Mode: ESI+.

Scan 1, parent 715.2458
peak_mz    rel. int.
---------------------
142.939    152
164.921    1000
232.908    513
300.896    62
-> No annotation. Retention time: 7.1 min.

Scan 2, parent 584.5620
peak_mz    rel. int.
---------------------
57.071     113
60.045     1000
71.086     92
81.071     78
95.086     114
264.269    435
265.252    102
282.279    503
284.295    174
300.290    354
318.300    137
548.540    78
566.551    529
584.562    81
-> Likely formula C36H73NO4 ([M+H]+, ion C36H74NO4+). Retention time: 7.2 min.
Peak assignments: m/z 57.071 C4H9+; m/z 60.045 C2H6NO+; m/z 71.086 C5H11+; m/z 81.071 C6H9+; m/z 95.086 C7H11+; m/z 264.269 C18H34N+; m/z 265.252 C18H33O+; m/z 282.279 C18H36NO+; m/z 284.295 C18H38NO+; m/z 300.290 C18H38NO2+; m/z 318.300 C18H40NO3+; m/z 548.540 C36H70NO2+; m/z 566.551 C36H72NO3+; m/z 584.562 precursor

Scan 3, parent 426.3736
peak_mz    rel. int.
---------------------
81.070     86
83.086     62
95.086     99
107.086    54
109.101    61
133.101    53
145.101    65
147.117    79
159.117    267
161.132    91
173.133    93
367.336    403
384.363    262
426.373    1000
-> Tentative composition C29H48NO+. Class: Steroids and steroid derivatives. Retention time: 7.2 min.
Peak assignments: m/z 81.070 C6H9+; m/z 83.086 C6H11+; m/z 95.086 C7H11+; m/z 107.086 C8H11+; m/z 109.101 C8H13+; m/z 133.101 C10H13+; m/z 145.101 C11H13+; m/z 147.117 C11H15+; m/z 159.117 C12H15+; m/z 161.132 C12H17+; m/z 173.133 C13H17+; m/z 367.336 C27H43+; m/z 384.363 C27H46N+; m/z 426.373 precursor
Ranked candidates: CC(=O)NC1CCC2(C)C(=CC=C3C2CCC2(C)C3CCC2C(C)CCCC(C)C)C1 as [M+H]+ 0.07; CC(=O)NC1CC2C3CCC(C(C)CCCC(C)C)C3(C)CCC2C2(C)CCC(O)CC12O as [M+H-2H2O]+ 0.04; not listed 0.89

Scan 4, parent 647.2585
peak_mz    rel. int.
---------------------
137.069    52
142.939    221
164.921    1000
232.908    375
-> Unknown. Retention time: 7.2 min.

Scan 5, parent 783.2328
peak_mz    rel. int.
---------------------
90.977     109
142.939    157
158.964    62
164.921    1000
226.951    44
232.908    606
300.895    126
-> No confident match or formula. Retention time: 7.2 min.

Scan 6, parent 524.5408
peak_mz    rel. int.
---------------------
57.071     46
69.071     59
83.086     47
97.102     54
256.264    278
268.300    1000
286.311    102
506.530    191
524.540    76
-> Likely formula C34H69NO2 ([M+H]+, ion C34H70NO2+). Retention time: 7.2 min.
Peak assignments: m/z 57.071 C4H9+; m/z 69.071 C5H9+; m/z 83.086 C6H11+; m/z 97.102 C7H13+; m/z 256.264 C16H34NO+; m/z 268.300 C18H38N+; m/z 286.311 C18H40NO+; m/z 506.530 C34H68NO+; m/z 524.540 precursor
Ranked candidates for C34H69NO2 [M+H]+: N-[(2S,3R)-3-hydroxyoctadecan-2-yl]hexadecanamide, CCCCCCCCCCCCCCCC(=O)NC(C)C(O)CCCCCCCCCCCCCCC 0.30; not listed 0.70

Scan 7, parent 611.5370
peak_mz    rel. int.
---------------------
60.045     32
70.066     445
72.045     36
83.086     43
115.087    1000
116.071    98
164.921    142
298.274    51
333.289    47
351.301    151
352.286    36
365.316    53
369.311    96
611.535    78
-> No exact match. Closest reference: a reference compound, CCCCCCCCCCCCCCC(=O)OC(CCCCCCC)CCCCCCC(=O)NC(CCCN)C(=O)O ([M+H]+ 597.5201), shifted by +14.0157 (+CH2). That gives C36H70N2O5 ([M+H]+). The formula is firmer than the structure. Retention time: 7.3 min.
Peak assignments: m/z 70.066 C4H8N+; m/z 115.087 C5H11N2O+; m/z 116.071 C5H10NO2+; m/z 351.301 C21H39N2O2+; m/z 352.286 C21H38NO3+; m/z 365.316 C22H41N2O2+; m/z 369.311 C21H41N2O3+; m/z 611.535 precursor

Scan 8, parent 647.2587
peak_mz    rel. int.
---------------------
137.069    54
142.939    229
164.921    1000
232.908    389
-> No annotation. Retention time: 7.3 min.

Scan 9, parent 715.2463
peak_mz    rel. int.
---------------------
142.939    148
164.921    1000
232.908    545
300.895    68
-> No confident match or formula. Retention time: 7.4 min.

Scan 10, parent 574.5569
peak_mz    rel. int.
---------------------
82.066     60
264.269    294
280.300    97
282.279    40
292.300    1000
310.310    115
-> Ion formula C38H72NO2+; adduct and structure open. Retention time: 7.4 min.
Peak assignments: m/z 82.066 C5H8N+; m/z 264.269 C18H34N+; m/z 280.300 C19H38N+; m/z 282.279 C18H36NO+; m/z 292.300 C20H38N+; m/z 310.310 C20H40NO+

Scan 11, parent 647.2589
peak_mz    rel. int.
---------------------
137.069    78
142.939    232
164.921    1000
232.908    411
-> No annotation. Retention time: 7.5 min.

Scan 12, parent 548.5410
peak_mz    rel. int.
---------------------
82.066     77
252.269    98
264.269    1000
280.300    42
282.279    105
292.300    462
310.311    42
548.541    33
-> [M+H-H2O]+ of Cer 36:1;O2, C36H71NO3 (rule-based lipid annotation). Retention time: 7.5 min.
Peak assignments: m/z 82.066 C5H8N+; m/z 252.269 C17H34N+; m/z 264.269 C18H34N+; m/z 280.300 C19H38N+; m/z 282.279 C18H36NO+; m/z 292.300 C20H38N+; m/z 310.311 C20H40NO+; m/z 548.541 precursor

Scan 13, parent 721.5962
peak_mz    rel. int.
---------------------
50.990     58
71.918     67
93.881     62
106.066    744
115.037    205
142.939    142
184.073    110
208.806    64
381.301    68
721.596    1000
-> Unknown. Retention time: 7.5 min.

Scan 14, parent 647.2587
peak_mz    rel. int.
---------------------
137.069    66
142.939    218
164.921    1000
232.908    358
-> No annotation. Retention time: 7.6 min.

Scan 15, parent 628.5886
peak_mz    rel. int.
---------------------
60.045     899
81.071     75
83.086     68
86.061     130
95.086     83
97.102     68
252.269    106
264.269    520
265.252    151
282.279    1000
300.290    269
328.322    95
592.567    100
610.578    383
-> Likely formula C38H77NO5 ([M+H]+, ion C38H78NO5+). Retention time: 7.6 min.
Peak assignments: m/z 60.045 C2H6NO+; m/z 81.071 C6H9+; m/z 83.086 C6H11+; m/z 86.061 C4H8NO+; m/z 95.086 C7H11+; m/z 97.102 C7H13+; m/z 252.269 C17H34N+; m/z 264.269 C18H34N+; m/z 265.252 C18H33O+; m/z 282.279 C18H36NO+; m/z 300.290 C18H38NO2+; m/z 328.322 C20H42NO2+; m/z 592.567 C38H74NO3+; m/z 610.578 C38H76NO4+

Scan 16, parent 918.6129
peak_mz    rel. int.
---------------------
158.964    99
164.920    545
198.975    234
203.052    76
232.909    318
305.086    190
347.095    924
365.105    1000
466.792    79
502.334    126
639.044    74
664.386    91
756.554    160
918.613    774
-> Unknown. Retention time: 7.7 min.

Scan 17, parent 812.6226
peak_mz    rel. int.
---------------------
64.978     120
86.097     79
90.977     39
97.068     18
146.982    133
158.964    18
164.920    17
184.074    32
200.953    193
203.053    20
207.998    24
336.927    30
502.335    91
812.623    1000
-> No confident match or formula. Retention time: 7.7 min.

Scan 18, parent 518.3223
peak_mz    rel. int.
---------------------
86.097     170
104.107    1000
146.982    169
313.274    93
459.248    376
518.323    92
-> [M+Na]+ of LPC 16:0, C24H50NO7P; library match, given at the level the spectrum supports. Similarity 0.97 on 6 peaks. Retention time: 7.7 min.
Peak assignments: m/z 86.097 C5H12N+; m/z 104.107 C5H14NO+; m/z 146.982 C2H5NaO4P+; m/z 313.274 C19H37O3+; m/z 459.248 C21H41NaO7P+; m/z 518.323 precursor

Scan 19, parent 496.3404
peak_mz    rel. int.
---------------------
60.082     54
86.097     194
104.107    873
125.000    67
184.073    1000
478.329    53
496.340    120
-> lysophosphatidylcholine; LPC 16:0; C24H50NO7P; [M+H]+. Retention time: 7.7 min.
Peak assignments: m/z 60.082 C3H10N+; m/z 86.097 C5H12N+; m/z 104.107 C5H14NO+; m/z 125.000 C2H6O4P+; m/z 184.073 C5H15NO4P+; m/z 478.329 C24H49NO6P+; m/z 496.340 precursor

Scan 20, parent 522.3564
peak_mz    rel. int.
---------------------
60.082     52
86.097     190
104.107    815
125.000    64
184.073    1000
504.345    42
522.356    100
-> Level 3: LPC 18:1 | C26H52NO7P | [M+H]+. Retention time: 7.8 min.
Peak assignments: m/z 60.082 C3H10N+; m/z 86.097 C5H12N+; m/z 104.107 C5H14NO+; m/z 125.000 C2H6O4P+; m/z 184.073 C5H15NO4P+; m/z 504.345 C26H51NO6P+; m/z 522.356 precursor

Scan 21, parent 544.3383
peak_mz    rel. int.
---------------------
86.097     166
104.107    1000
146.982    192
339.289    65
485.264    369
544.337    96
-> C26H52NO7P, seen as [M+Na]+: LPC 18:1. Retention time: 7.8 min.
Peak assignments: m/z 86.097 C5H12N+; m/z 104.107 C5H14NO+; m/z 146.982 C2H5NaO4P+; m/z 339.289 C21H39O3+; m/z 485.264 C23H43NaO7P+; m/z 544.337 precursor

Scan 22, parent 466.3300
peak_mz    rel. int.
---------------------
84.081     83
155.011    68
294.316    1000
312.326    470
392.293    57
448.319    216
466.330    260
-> Likely formula C23H48NO6P ([M+H]+, ion C23H49NO6P+). Retention time: 7.8 min.
Peak assignments: m/z 84.081 C5H10N+; m/z 155.011 C3H8O5P+; m/z 294.316 C20H40N+; m/z 312.326 C20H42NO+; m/z 392.293 C20H43NO4P+; m/z 448.319 C23H47NO5P+; m/z 466.330 precursor

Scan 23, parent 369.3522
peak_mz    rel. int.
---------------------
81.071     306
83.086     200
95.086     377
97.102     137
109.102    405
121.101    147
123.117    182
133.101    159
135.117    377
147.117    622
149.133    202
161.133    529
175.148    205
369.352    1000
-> Ion formula C27H45+; adduct and structure open. Retention time: 7.8 min.
Peak assignments: m/z 81.071 C6H9+; m/z 83.086 C6H11+; m/z 95.086 C7H11+; m/z 97.102 C7H13+; m/z 109.102 C8H13+; m/z 121.101 C9H13+; m/z 123.117 C9H15+; m/z 133.101 C10H13+; m/z 135.117 C10H15+; m/z 147.117 C11H15+; m/z 149.133 C11H17+; m/z 161.133 C12H17+; m/z 175.148 C13H19+; m/z 369.352 precursor

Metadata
Species: Mus musculus
Mass spectrometer: Q Exactive
This injection: treatment: no spike-in; genotype: ApoE knockout; material: feces
Study: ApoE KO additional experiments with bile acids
